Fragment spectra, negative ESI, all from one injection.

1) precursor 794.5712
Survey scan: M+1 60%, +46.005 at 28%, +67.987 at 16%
# 30-100%
331.2640 [C22H35O2-],279.2325 [C18H31O2-],283.2636 [C18H35O2-],91.9756
# 5-30%
414.5100,198.8170,623.7892,140.0119 [C2H7NO4P-],527.3834,303.2332 [C20H31O2-],351.2500,110.8764
Call: PE 18:0_22:4, C45H82NO8P, [M-H]-; phosphatidylethanolamine by its class-specific fragments. Retention 774 s. CE 27.5.

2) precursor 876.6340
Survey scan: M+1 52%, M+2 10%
# 30-100%
89.0250 [C3H5O3-],91.9729
# 5-30%
281.2486 [C18H33O2-],91.9794,283.2647 [C18H35O2-],508.5336,763.5197 [C40H76O11P-],202.9147,725.8165,540.7726
Call: Ion formula C47H91NO11P-; adduct and structure open. This ion alone may not settle the call. (p = 0.91). Retention 781 s. CE 27.5.

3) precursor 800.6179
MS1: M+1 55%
# 30-100%
309.2812 [C20H37O2-]
# 5-30%
91.9769,283.2642 [C18H35O2-],72.0025,128.1277,59.0136 [C2H3O2-],95.9546
Call: Likely formula C45H88NO8P ([M-H]-, ion C45H87NO8P-). (p = 0.96). Retention 902 s. CE 27.5.

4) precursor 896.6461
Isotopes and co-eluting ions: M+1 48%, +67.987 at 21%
# 30-100%
112.9873 [C4HO4-],91.9754
# 5-30%
305.2511,181.9410,694.1791,122.0511,143.9836,235.8064
Call: Lipid HexCer 40:1;O2 (C46H89NO8, [M+CF3COO]-); chains and positions are not fixed. This ion alone may not settle the call. (p = 0.90). Retention 932 s. CE 27.5.

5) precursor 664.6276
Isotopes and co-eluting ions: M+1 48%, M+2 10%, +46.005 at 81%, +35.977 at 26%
# 30-100%
408.3853 [C26H50NO2-],420.3856 [C27H50NO2-],267.2330 [C17H31O2-],365.3430 [C24H45O2-],664.6269 [C42H82NO4- precursor]
# 5-30%
364.3593 [C24H46NO-],406.3702 [C26H48NO2-],255.2330 [C16H31O2-],628.6017 [C42H78NO2-],390.3738 [C26H48NO-],91.9770,646.6131 [C42H80NO3-]
# 0-5%
225.2241 [C15H29O-],365.3010,279.2330 [C18H31O2-],598.5952,402.3761,280.2650,393.2293,276.0667,422.4523,171.8753
Call: Ion formula C42H82NO4-; adduct and structure open. Likely class: Sphingolipids. (p = 0.97). Retention 947 s. CE 27.5.

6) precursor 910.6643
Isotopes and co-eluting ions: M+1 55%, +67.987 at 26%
# 30-100%
112.9872 [C2F3O2-],91.9774
# 5-30%
560.8768,605.8491,701.1847
Call: Lipid HexCer 41:1;O2 (C47H91NO8, [M+CF3COO]-); chains and positions are not fixed. This ion alone may not settle the call. (p = 0.90). Retention 974 s. CE 27.5.

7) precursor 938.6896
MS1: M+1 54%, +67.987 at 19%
# 30-100%
303.2334 [C20H31O2-],367.3583 [C24H47O2-],91.9763
# 5-30%
878.6643 [C51H93NO8P-],638.8391,592.4334 [C31H63NO7P-],127.0025,752.3419,637.8329,121.0873 [C5H13O3-],191.0393,491.3321,126.1014,257.1766 [C14H25O4-],84.0646
Call: Lipid: PC 20:4_24:0 (C52H96NO8P, [M+HCOO]-). Chain lengths come from the fragments; sn-positions and double-bond positions are open. Retention 1021 s. CE 27.5.

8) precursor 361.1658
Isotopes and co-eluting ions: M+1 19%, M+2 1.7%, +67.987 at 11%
# 30-100%
236.1059 [C13H16O4-•],221.1556 [C14H21O2-]
# 5-30%
293.1765,220.1473 [C14H20O2-•],71.0140 [C3H3O2-],91.9761,157.0122,334.6824
# 0-5%
301.3734,230.2832,82.9267,50.0260
Call: Ion C20H25O6-; neutral C20H26O6, RDBE 8; structure open. Retention 1058 s. CE 27.5.

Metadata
Acquired on: Thermo Q Exactive Orbitrap
Study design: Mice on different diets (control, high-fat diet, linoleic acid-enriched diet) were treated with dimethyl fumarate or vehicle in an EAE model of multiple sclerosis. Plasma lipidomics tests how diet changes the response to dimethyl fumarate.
Run type: pooled QC
Run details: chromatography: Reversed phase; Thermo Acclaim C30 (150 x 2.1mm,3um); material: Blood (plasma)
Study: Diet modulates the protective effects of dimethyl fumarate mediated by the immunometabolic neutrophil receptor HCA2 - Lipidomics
